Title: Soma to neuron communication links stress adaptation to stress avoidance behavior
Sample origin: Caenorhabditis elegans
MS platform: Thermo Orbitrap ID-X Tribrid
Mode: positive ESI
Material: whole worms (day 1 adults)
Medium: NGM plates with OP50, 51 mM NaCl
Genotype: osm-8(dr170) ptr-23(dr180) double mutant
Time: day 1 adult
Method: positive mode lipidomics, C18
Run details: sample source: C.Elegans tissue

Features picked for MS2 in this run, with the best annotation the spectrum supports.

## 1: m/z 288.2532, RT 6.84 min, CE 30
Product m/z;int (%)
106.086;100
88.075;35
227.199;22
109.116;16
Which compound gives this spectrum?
[M+H]+ of C16H33NO3: Lauryl diethanolamide, CCCCCCCCCCCC(=O)N(CCO)CCO, or an isomer much like it.
Structure candidates for C16H33NO3 [M+H]+, most likely first: Lauryl diethanolamide, CCCCCCCCCCCC(=O)N(CCO)CCO (0.16); none of these (0.84)
Peak assignments: 227.199 C14H27O2+ (loss of C2H7NO); 106.086 C4H12NO2+; 88.075 C4H10NO+

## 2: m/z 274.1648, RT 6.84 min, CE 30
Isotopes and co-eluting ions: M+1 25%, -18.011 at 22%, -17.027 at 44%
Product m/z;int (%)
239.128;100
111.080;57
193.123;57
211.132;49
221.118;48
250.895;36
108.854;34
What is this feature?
C13H24NO5+; most likely C13H20O5 as [M+NH4]+. No structure assigned.
Peak assignments: 239.128 C13H19O4+ (loss of H2O + NH3); 211.132 C12H19O3+ (loss of CH5NO2); 111.080 C7H11O+

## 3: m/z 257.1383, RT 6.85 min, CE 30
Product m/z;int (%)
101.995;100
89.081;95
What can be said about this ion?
Ion formula C13H21O5+; adduct and structure open. Another ion of the same compound would help confirm this.

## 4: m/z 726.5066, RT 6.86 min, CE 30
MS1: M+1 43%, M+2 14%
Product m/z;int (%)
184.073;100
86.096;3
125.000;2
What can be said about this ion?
C40H73NO8P+; most likely C40H72NO8P as [M+H]+. No structure assigned. Class: Glycerophospholipids.
Peak assignments: 184.073 C5H15NO4P+

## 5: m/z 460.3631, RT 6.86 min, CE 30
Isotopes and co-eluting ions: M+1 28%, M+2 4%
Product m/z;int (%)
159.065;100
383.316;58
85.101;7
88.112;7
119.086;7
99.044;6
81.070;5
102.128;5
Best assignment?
Ion formula C25H50NO6+; adduct and structure open.
Peak assignments: 383.316 C23H43O4+ (loss of C2H7NO2); 159.065 C7H11O4+; 119.086 C9H11+; 99.044 C5H7O2+; 85.101 C6H13+; 81.070 C6H9+
